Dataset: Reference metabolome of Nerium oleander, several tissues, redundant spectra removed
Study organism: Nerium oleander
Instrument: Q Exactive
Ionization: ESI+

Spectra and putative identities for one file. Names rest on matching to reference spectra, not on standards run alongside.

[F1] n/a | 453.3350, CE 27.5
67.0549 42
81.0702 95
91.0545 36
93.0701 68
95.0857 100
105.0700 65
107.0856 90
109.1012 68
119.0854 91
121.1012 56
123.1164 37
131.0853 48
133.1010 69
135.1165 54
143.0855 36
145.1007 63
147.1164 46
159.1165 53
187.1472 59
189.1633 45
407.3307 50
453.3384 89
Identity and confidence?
The ion is C30H45O3+. (p = 1.00).
Annotated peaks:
- 67.0549 C5H7+
- 81.0702 C6H9+
- 91.0545 C7H7+
- 93.0701 C7H9+
- 95.0857 C7H11+
- 105.0700 C8H9+
- 107.0856 C8H11+
- 109.1012 C8H13+
- 119.0854 C9H11+
- 121.1012 C9H13+
- 123.1164 C9H15+
- 131.0853 C10H11+
- 133.1010 C10H13+
- 135.1165 C10H15+
- 143.0855 C11H11+
- 145.1007 C11H13+
- 147.1164 C11H15+
- 159.1165 C12H15+
- 187.1472 C14H19+
- 189.1633 C14H21+
- 407.3307 C29H43O+ (CH2O2 lost)
- 453.3384 C30H45O3+ (precursor)

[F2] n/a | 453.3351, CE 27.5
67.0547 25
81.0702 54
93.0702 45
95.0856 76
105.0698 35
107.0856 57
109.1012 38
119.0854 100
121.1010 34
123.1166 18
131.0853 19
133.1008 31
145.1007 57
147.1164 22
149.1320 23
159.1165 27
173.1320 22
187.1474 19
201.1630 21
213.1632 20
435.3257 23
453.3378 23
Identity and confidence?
The ion is C30H45O3+. (p = 1.00).
Annotated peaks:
- 67.0547 C5H7+
- 81.0702 C6H9+
- 93.0702 C7H9+
- 95.0856 C7H11+
- 105.0698 C8H9+
- 107.0856 C8H11+
- 109.1012 C8H13+
- 119.0854 C9H11+
- 121.1010 C9H13+
- 123.1166 C9H15+
- 131.0853 C10H11+
- 133.1008 C10H13+
- 145.1007 C11H13+
- 147.1164 C11H15+
- 149.1320 C11H17+
- 159.1165 C12H15+
- 173.1320 C13H17+
- 187.1474 C14H19+
- 201.1630 C15H21+
- 213.1632 C16H21+
- 435.3257 C30H43O2+ (H2O lost)
- 453.3378 C30H45O3+ (precursor)

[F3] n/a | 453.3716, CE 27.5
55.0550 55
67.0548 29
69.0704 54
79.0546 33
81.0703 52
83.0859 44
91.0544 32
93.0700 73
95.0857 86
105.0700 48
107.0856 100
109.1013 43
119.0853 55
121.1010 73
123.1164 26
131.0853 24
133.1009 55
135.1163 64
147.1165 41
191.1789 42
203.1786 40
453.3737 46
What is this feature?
C31H50O3, seen as [M+H-H2O]+. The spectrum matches Katonic acid methyl ester, COC(=O)C1(C)CCC2(C)CCC3(C)C(=CCC4C5(C)CCC(O)C(C)(C)C5CCC43C)C2C1 (MSI level 2). Stereochemistry is not determined.
Annotated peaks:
- 55.0550 C4H7+
- 67.0548 C5H7+
- 69.0704 C5H9+
- 79.0546 C6H7+
- 81.0703 C6H9+
- 83.0859 C6H11+
- 91.0544 C7H7+
- 93.0700 C7H9+
- 95.0857 C7H11+
- 105.0700 C8H9+
- 107.0856 C8H11+
- 109.1013 C8H13+
- 119.0853 C9H11+
- 121.1010 C9H13+
- 123.1164 C9H15+
- 131.0853 C10H11+
- 133.1009 C10H13+
- 135.1163 C10H15+
- 147.1165 C11H15+
- 191.1789 C14H23+
- 203.1786 C15H23+
- 453.3737 C31H49O2+ (precursor)

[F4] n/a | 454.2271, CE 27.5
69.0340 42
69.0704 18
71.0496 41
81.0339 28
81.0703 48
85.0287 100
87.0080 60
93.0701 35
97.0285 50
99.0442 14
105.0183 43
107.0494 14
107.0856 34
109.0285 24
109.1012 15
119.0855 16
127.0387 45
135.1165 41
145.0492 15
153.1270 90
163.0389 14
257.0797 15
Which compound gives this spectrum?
C19H36NO11+; most likely C19H32O11 as [M+NH4]+. No structure assigned. (p = 0.94).
Annotated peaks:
- 69.0340 C4H5O+
- 69.0704 C5H9+
- 71.0496 C4H7O+
- 81.0339 C5H5O+
- 81.0703 C6H9+
- 85.0287 C4H5O2+
- 87.0080 C3H3O3+
- 93.0701 C7H9+
- 97.0285 C5H5O2+
- 99.0442 C5H7O2+
- 105.0183 C3H5O4+
- 107.0494 C7H7O+
- 107.0856 C8H11+
- 109.0285 C6H5O2+
- 109.1012 C8H13+
- 119.0855 C9H11+
- 127.0387 C6H7O3+
- 135.1165 C10H15+
- 145.0492 C6H9O4+
- 153.1270 C10H17O+
- 163.0389 C9H7O3+

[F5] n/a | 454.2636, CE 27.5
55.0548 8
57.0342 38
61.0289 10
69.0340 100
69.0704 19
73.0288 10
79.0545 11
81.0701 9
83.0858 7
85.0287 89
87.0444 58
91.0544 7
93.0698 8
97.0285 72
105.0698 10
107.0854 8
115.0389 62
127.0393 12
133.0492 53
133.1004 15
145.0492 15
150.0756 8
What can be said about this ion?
C20H40NO10+; most likely C20H36O10 as [M+NH4]+. No structure assigned. (p = 0.93).
Annotated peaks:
- 55.0548 C4H7+
- 57.0342 C3H5O+
- 61.0289 C2H5O2+
- 69.0340 C4H5O+
- 69.0704 C5H9+
- 73.0288 C3H5O2+
- 79.0545 C6H7+
- 81.0701 C6H9+
- 83.0858 C6H11+
- 85.0287 C4H5O2+
- 87.0444 C4H7O2+
- 91.0544 C7H7+
- 93.0698 C7H9+
- 97.0285 C5H5O2+
- 105.0698 C8H9+
- 107.0854 C8H11+
- 115.0389 C5H7O3+
- 127.0393 C6H7O3+
- 133.0492 C5H9O4+
- 133.1004 C10H13+
- 145.0492 C6H9O4+
- 150.0756 C5H12NO4+

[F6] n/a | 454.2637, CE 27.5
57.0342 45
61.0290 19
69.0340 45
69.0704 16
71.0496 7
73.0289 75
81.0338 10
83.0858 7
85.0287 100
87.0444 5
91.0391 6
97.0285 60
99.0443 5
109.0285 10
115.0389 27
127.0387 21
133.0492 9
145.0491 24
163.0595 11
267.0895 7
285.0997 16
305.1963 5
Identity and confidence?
C20H40NO10+; most likely C20H36O10 as [M+NH4]+. No structure assigned. Class: Fatty Acyls. (p = 0.98).
Annotated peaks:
- 57.0342 C3H5O+
- 61.0290 C2H5O2+
- 69.0340 C4H5O+
- 69.0704 C5H9+
- 71.0496 C4H7O+
- 73.0289 C3H5O2+
- 81.0338 C5H5O+
- 83.0858 C6H11+
- 85.0287 C4H5O2+
- 87.0444 C4H7O2+
- 91.0391 C3H7O3+
- 97.0285 C5H5O2+
- 99.0443 C5H7O2+
- 109.0285 C6H5O2+
- 115.0389 C5H7O3+
- 127.0387 C6H7O3+
- 133.0492 C5H9O4+
- 145.0491 C6H9O4+
- 163.0595 C6H11O5+
- 305.1963 C15H29O6+

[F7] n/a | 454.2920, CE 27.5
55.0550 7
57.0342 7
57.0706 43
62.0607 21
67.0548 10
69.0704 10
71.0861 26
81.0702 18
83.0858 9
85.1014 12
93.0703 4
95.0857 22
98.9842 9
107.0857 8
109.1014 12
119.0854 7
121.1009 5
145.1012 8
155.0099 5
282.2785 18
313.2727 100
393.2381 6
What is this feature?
lysophosphatidylethanolamine; LPE 16:0; C21H44NO7P; [M+H]+. Branching and the place of the chain on the backbone are not determined.
Annotated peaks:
- 55.0550 C4H7+
- 57.0342 C3H5O+
- 57.0706 C4H9+
- 62.0607 C2H8NO+
- 67.0548 C5H7+
- 69.0704 C5H9+
- 71.0861 C5H11+
- 81.0702 C6H9+
- 83.0858 C6H11+
- 85.1014 C6H13+
- 93.0703 C7H9+
- 95.0857 C7H11+
- 98.9842 H4O4P+
- 107.0857 C8H11+
- 109.1014 C8H13+
- 119.0854 C9H11+
- 121.1009 C9H13+
- 145.1012 C11H13+
- 155.0099 C3H8O5P+
- 282.2785 C18H36NO+
- 313.2727 C19H37O3+

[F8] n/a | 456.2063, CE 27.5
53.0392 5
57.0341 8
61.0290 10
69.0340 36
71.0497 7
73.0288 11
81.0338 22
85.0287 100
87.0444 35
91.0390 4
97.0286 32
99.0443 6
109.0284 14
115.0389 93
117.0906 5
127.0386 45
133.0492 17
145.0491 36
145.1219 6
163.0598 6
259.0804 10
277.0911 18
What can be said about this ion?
C18H34NO12+; most likely C18H30O12 as [M+NH4]+. No structure assigned. (p = 0.97).
Annotated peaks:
- 53.0392 C4H5+
- 57.0341 C3H5O+
- 61.0290 C2H5O2+
- 69.0340 C4H5O+
- 71.0497 C4H7O+
- 73.0288 C3H5O2+
- 81.0338 C5H5O+
- 85.0287 C4H5O2+
- 87.0444 C4H7O2+
- 91.0390 C3H7O3+
- 97.0286 C5H5O2+
- 99.0443 C5H7O2+
- 109.0284 C6H5O2+
- 115.0389 C5H7O3+
- 117.0906 C6H13O2+
- 127.0386 C6H7O3+
- 133.0492 C5H9O4+
- 145.0491 C6H9O4+
- 145.1219 C8H17O2+
- 163.0598 C6H11O5+
- 277.0911 C11H17O8+

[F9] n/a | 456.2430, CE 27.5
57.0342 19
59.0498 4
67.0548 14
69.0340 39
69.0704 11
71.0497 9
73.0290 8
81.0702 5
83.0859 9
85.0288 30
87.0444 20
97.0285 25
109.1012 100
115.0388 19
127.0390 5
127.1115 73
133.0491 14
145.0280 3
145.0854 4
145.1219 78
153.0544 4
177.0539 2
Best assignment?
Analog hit: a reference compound | CC(O)C=CC1C(C)CC(OC2OC(COC3OCC(O)(CO)C3O)C(O)C(O)C2O)CC1(C)C | [M+NH4]+ | delta -68.0626 | -C5H8. (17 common, 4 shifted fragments) Likely C19H34O11, observed as [M+NH4]+. Treat the relationship as a lead only.
Annotated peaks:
- 57.0342 C3H5O+
- 59.0498 C3H7O+
- 67.0548 C5H7+
- 69.0340 C4H5O+
- 69.0704 C5H9+
- 81.0702 C6H9+
- 83.0859 C6H11+
- 85.0288 C4H5O2+
- 87.0444 C4H7O2+
- 97.0285 C5H5O2+
- 109.1012 C8H13+
- 115.0388 C5H7O3+
- 127.0390 C6H7O3+
- 127.1115 C8H15O+
- 133.0491 C5H9O4+
- 145.1219 C8H17O2+

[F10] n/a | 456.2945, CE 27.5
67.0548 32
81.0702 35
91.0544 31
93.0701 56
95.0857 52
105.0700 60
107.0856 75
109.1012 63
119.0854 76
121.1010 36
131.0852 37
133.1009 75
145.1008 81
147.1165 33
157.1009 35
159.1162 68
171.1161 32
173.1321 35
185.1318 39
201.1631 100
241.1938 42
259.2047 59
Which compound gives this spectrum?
C24H42NO7+; most likely C24H38O7 as [M+NH4]+. No structure assigned. (p = 0.97).
Annotated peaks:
- 67.0548 C5H7+
- 81.0702 C6H9+
- 91.0544 C7H7+
- 93.0701 C7H9+
- 95.0857 C7H11+
- 105.0700 C8H9+
- 107.0856 C8H11+
- 109.1012 C8H13+
- 119.0854 C9H11+
- 121.1010 C9H13+
- 131.0852 C10H11+
- 133.1009 C10H13+
- 145.1008 C11H13+
- 147.1165 C11H15+
- 157.1009 C12H13+
- 159.1162 C12H15+
- 171.1161 C13H15+
- 173.1321 C13H17+
- 185.1318 C14H17+
- 201.1631 C15H21+
- 259.2047 C18H27O+

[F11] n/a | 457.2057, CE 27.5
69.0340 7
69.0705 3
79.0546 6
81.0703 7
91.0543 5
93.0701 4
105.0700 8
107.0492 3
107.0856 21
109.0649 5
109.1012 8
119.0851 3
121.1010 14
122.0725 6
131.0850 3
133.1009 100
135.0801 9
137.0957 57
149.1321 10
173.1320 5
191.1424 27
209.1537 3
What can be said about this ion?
The ion is C22H33O10+. Class: Fatty Acyls. (p = 0.98).
Annotated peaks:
- 69.0340 C4H5O+
- 79.0546 C6H7+
- 81.0703 C6H9+
- 91.0543 C7H7+
- 105.0700 C8H9+
- 107.0856 C8H11+
- 109.0649 C7H9O+
- 109.1012 C8H13+
- 121.1010 C9H13+
- 133.1009 C10H13+
- 135.0801 C9H11O+
- 137.0957 C9H13O+
- 149.1321 C11H17+
- 173.1320 C13H17+
- 191.1424 C13H19O+

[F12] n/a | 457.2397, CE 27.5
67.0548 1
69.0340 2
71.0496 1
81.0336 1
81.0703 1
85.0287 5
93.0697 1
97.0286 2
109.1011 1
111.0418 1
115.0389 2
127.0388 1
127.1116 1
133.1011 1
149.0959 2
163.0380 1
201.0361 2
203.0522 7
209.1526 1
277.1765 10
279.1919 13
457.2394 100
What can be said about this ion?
C21H38NaO9+; most likely C21H38O9 as [M+Na]+. No structure assigned. (p = 0.93).
Annotated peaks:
- 69.0340 C4H5O+
- 71.0496 C4H7O+
- 81.0336 C5H5O+
- 85.0287 C4H5O2+
- 97.0286 C5H5O2+
- 109.1011 C8H13+
- 115.0389 C5H7O3+
- 127.0388 C6H7O3+
- 127.1116 C8H15O+
- 149.0959 C10H13O+
- 163.0380 C9H7O3+
- 201.0361 C6H10NaO6+
- 203.0522 C6H12NaO6+
- 209.1526 C13H21O2+
- 277.1765 C15H26NaO3+
- 279.1919 C15H28NaO3+
- 457.2394 C21H38NaO9+ (precursor)

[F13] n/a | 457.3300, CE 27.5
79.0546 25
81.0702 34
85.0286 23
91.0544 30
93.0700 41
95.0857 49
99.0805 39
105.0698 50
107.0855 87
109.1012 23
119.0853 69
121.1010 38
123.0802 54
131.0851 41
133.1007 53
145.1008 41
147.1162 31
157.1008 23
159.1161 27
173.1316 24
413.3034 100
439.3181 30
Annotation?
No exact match. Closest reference: Enoxolone, CC1(C(=O)O)CCC2(C)CCC3(C)C(=C2C1)CC(=O)C1C2(C)CCC(O)C(C)(C)C2CCC13C ([M+H]+ 471.3469), shifted by -14.0157 (-CH2). (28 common, 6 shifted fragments) That gives C29H44O4 ([M+H]+). Likely change: one CH2 fewer (demethylated form or lower homolog). Treat the relationship as a lead only.
Annotated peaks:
- 79.0546 C6H7+
- 81.0702 C6H9+
- 91.0544 C7H7+
- 93.0700 C7H9+
- 95.0857 C7H11+
- 105.0698 C8H9+
- 107.0855 C8H11+
- 109.1012 C8H13+
- 119.0853 C9H11+
- 121.1010 C9H13+
- 123.0802 C8H11O+
- 131.0851 C10H11+
- 133.1007 C10H13+
- 145.1008 C11H13+
- 147.1162 C11H15+
- 157.1008 C12H13+
- 159.1161 C12H15+
- 173.1316 C13H17+

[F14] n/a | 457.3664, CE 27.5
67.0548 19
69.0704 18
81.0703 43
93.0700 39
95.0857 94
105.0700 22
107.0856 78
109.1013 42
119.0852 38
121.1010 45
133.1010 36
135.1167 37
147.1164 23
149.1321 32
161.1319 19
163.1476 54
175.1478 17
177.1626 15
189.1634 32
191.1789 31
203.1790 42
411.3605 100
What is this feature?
C30H49O3+; most likely C30H48O3 as [M+H]+. No structure assigned. (p = 0.96).
Annotated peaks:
- 67.0548 C5H7+
- 69.0704 C5H9+
- 81.0703 C6H9+
- 93.0700 C7H9+
- 95.0857 C7H11+
- 105.0700 C8H9+
- 107.0856 C8H11+
- 109.1013 C8H13+
- 119.0852 C9H11+
- 121.1010 C9H13+
- 133.1010 C10H13+
- 135.1167 C10H15+
- 147.1164 C11H15+
- 149.1321 C11H17+
- 161.1319 C12H17+
- 163.1476 C12H19+
- 175.1478 C13H19+
- 189.1634 C14H21+
- 191.1789 C14H23+
- 203.1790 C15H23+
- 411.3605 C29H47O+ (CH2O2 lost)
Possible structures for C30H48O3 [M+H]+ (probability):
- Oleanolic acid, CC1(C)CCC2(C(=O)O)CCC3(C)C(=CCC4C5(C)CCC(O)C(C)(C)C5CCC43C)C2C1 0.30
- Ursolic acid, CC1CCC2(C(=O)O)CCC3(C)C(=CCC4C5(C)CCC(O)C(C)(C)C5CCC43C)C2C1C 0.15
- CC(C)=C1CCC2(C(=O)O)CCC3(C)C(CCC4C5(C)CCC(O)C(C)(C)C5CCC43C)C12 0.08
- 28-oxoallobetulin, CC1(C)CCC23CCC4(C)C(CCC5C6(C)CCC(O)C(C)(C)C6CCC54C)C2C1OC3=O 0.04
- Maprounic acid, CC1(C)CCC2(C(=O)O)CC=C3C(C)(CCC4C3(C)CCC3C(C)(C)C(O)CCC43C)C2C1 0.03
- something else 0.40

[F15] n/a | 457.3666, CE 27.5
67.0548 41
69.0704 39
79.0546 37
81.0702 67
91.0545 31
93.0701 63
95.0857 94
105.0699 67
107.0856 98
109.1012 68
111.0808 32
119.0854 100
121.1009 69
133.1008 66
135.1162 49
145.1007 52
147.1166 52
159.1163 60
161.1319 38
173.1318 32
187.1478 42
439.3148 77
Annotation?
C30H49O3+; most likely C30H48O3 as [M+H]+. No structure assigned. (p = 0.92).
Annotated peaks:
- 67.0548 C5H7+
- 69.0704 C5H9+
- 79.0546 C6H7+
- 81.0702 C6H9+
- 91.0545 C7H7+
- 93.0701 C7H9+
- 95.0857 C7H11+
- 105.0699 C8H9+
- 107.0856 C8H11+
- 109.1012 C8H13+
- 111.0808 C7H11O+
- 119.0854 C9H11+
- 121.1009 C9H13+
- 133.1008 C10H13+
- 135.1162 C10H15+
- 145.1007 C11H13+
- 147.1166 C11H15+
- 159.1163 C12H15+
- 161.1319 C12H17+
- 173.1318 C13H17+
- 187.1478 C14H19+

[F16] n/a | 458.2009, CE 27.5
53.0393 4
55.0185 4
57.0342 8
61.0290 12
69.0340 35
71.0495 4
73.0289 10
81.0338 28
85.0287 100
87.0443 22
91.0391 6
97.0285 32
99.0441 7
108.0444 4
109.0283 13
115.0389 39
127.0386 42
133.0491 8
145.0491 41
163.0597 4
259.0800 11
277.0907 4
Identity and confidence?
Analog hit: 2-(hydroxymethyl)-6-[[3,4,5-trihydroxy-6-(4-prop-2-enylphenoxy)oxan-2-yl]methoxy]oxane-3,4,5-triol | C=CCc1ccc(OC2OC(COC3OC(CO)C(O)C(O)C3O)C(O)C(O)C2O)cc1 | [M+NH4]+ | delta -18.0106 | -H2O. 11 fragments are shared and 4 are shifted. That gives C21H32NO10+. Treat the relationship as a lead only.
Annotated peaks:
- 53.0393 C4H5+
- 55.0185 C3H3O+
- 57.0342 C3H5O+
- 61.0290 C2H5O2+
- 69.0340 C4H5O+
- 71.0495 C4H7O+
- 73.0289 C3H5O2+
- 81.0338 C5H5O+
- 85.0287 C4H5O2+
- 87.0443 C4H7O2+
- 91.0391 C3H7O3+
- 97.0285 C5H5O2+
- 99.0441 C5H7O2+
- 109.0283 C6H5O2+
- 115.0389 C5H7O3+
- 127.0386 C6H7O3+
- 145.0491 C6H9O4+
- 163.0597 C6H11O5+

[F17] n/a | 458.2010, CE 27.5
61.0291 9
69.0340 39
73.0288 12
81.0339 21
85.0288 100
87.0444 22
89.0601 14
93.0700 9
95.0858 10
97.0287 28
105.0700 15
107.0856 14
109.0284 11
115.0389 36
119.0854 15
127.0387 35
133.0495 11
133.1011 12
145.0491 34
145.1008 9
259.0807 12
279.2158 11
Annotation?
The ion is C21H32NO10+. (p = 0.96).
Annotated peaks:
- 61.0291 C2H5O2+
- 69.0340 C4H5O+
- 73.0288 C3H5O2+
- 81.0339 C5H5O+
- 85.0288 C4H5O2+
- 87.0444 C4H7O2+
- 89.0601 C4H9O2+
- 93.0700 C7H9+
- 95.0858 C7H11+
- 97.0287 C5H5O2+
- 105.0700 C8H9+
- 107.0856 C8H11+
- 109.0284 C6H5O2+
- 115.0389 C5H7O3+
- 119.0854 C9H11+
- 127.0387 C6H7O3+
- 133.0495 C5H9O4+
- 133.1011 C10H13+
- 145.0491 C6H9O4+
- 145.1008 C11H13+
- 259.0807 C11H15O7+

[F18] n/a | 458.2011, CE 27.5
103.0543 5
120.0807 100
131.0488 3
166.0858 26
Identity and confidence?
Tentative composition C21H32NO10+. Class: Carboxylic acids and derivatives. (p = 0.87).
Annotated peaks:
- 103.0543 C8H7+
- 120.0807 C8H10N+
- 166.0858 C9H12NO2+

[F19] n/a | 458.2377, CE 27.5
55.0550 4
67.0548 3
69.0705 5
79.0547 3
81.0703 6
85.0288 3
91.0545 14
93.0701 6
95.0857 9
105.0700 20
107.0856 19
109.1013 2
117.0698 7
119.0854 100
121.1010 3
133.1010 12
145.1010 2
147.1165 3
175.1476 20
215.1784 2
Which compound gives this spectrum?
C22H36NO9+; most likely C22H32O9 as [M+NH4]+. No structure assigned. (p = 0.94).
Annotated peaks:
- 69.0705 C5H9+
- 81.0703 C6H9+
- 91.0545 C7H7+
- 93.0701 C7H9+
- 95.0857 C7H11+
- 105.0700 C8H9+
- 107.0856 C8H11+
- 117.0698 C9H9+
- 119.0854 C9H11+
- 133.1010 C10H13+
- 175.1476 C13H19+

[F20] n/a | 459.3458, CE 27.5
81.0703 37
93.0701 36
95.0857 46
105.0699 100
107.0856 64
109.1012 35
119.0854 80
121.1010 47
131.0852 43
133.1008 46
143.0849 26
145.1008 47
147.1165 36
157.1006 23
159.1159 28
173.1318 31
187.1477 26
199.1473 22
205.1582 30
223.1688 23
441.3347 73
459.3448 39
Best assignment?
The ion is C29H47O4+. (p = 1.00).
Annotated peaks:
- 81.0703 C6H9+
- 93.0701 C7H9+
- 95.0857 C7H11+
- 105.0699 C8H9+
- 107.0856 C8H11+
- 109.1012 C8H13+
- 119.0854 C9H11+
- 121.1010 C9H13+
- 131.0852 C10H11+
- 133.1008 C10H13+
- 143.0849 C11H11+
- 145.1008 C11H13+
- 147.1165 C11H15+
- 157.1006 C12H13+
- 159.1159 C12H15+
- 173.1318 C13H17+
- 187.1477 C14H19+
- 199.1473 C15H19+
- 205.1582 C14H21O+
- 223.1688 C14H23O2+
- 441.3347 C29H45O3+ (H2O lost)
- 459.3448 C29H47O4+ (precursor)

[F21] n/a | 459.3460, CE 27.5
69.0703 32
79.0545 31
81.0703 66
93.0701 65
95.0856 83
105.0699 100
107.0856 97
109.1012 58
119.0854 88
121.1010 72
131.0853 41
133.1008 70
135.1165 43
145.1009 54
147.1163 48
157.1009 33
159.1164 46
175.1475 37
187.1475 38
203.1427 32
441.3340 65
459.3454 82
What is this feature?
C29H47O4+; most likely C29H46O4 as [M+H]+. No structure assigned. (p = 0.80).
Annotated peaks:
- 69.0703 C5H9+
- 79.0545 C6H7+
- 81.0703 C6H9+
- 93.0701 C7H9+
- 95.0856 C7H11+
- 105.0699 C8H9+
- 107.0856 C8H11+
- 109.1012 C8H13+
- 119.0854 C9H11+
- 121.1010 C9H13+
- 131.0853 C10H11+
- 133.1008 C10H13+
- 135.1165 C10H15+
- 145.1009 C11H13+
- 147.1163 C11H15+
- 157.1009 C12H13+
- 159.1164 C12H15+
- 175.1475 C13H19+
- 187.1475 C14H19+
- 203.1427 C14H19O+
- 459.3454 C29H47O4+ (precursor)

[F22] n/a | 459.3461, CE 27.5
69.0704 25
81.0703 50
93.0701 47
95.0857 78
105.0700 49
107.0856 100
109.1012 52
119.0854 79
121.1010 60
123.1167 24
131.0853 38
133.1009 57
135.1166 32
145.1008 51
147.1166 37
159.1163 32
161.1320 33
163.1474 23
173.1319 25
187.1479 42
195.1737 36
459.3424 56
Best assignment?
Level 3: C29H46O4 | [M+H]+ | Platanic acid or isomer | C12(C)CCC3C(C)(C)C(O)CCC3(C)C1CCC1C3C(C(C)=O)CCC3(C(=O)O)CCC12C.
Annotated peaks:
- 81.0703 C6H9+
- 93.0701 C7H9+
- 95.0857 C7H11+
- 105.0700 C8H9+
- 107.0856 C8H11+
- 109.1012 C8H13+
- 119.0854 C9H11+
- 121.1010 C9H13+
- 123.1167 C9H15+
- 131.0853 C10H11+
- 133.1009 C10H13+
- 135.1166 C10H15+
- 145.1008 C11H13+
- 147.1166 C11H15+
- 159.1163 C12H15+
- 161.1320 C12H17+
- 163.1474 C12H19+
- 173.1319 C13H17+
- 187.1479 C14H19+
- 459.3424 C29H47O4+ (precursor)

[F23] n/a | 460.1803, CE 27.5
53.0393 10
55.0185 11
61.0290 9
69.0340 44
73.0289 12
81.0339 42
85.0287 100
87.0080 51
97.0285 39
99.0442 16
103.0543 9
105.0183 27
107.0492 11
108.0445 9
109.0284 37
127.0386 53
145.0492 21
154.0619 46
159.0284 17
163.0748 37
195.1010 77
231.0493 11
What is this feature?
C20H30NO11+; most likely C20H26O11 as [M+NH4]+. No structure assigned. (p = 1.00).
Annotated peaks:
- 53.0393 C4H5+
- 55.0185 C3H3O+
- 61.0290 C2H5O2+
- 69.0340 C4H5O+
- 73.0289 C3H5O2+
- 81.0339 C5H5O+
- 85.0287 C4H5O2+
- 87.0080 C3H3O3+
- 97.0285 C5H5O2+
- 99.0442 C5H7O2+
- 103.0543 C8H7+
- 105.0183 C3H5O4+
- 107.0492 C7H7O+
- 109.0284 C6H5O2+
- 127.0386 C6H7O3+
- 145.0492 C6H9O4+
- 154.0619 C8H10O3+•
- 159.0284 C6H7O5+
- 163.0748 C10H11O2+
- 195.1010 C11H15O3+
- 231.0493 C9H11O7+
Possible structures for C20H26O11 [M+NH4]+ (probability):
- C=CCc1cc(OC)c(OC2OC(COC(=O)CC(=O)O)C(O)C(O)C2O)c(OC)c1 (in silico) 0.11
- something else 0.89

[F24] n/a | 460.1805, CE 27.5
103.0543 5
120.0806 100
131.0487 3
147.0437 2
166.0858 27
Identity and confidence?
The ion is C20H30NO11+. (p = 1.00).
Annotated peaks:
- 103.0543 C8H7+
- 120.0806 C8H10N+
- 166.0858 C9H12NO2+

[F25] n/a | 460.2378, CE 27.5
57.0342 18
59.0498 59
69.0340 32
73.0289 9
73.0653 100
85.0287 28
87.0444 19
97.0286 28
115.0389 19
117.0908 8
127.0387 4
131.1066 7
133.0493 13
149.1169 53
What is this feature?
C18H38NO12+; most likely C18H34O12 as [M+NH4]+. No structure assigned. (p = 1.00).
Annotated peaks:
- 57.0342 C3H5O+
- 59.0498 C3H7O+
- 69.0340 C4H5O+
- 73.0289 C3H5O2+
- 73.0653 C4H9O+
- 85.0287 C4H5O2+
- 87.0444 C4H7O2+
- 97.0286 C5H5O2+
- 115.0389 C5H7O3+
- 117.0908 C6H13O2+
- 131.1066 C7H15O2+
- 133.0493 C5H9O4+
- 149.1169 C7H17O3+
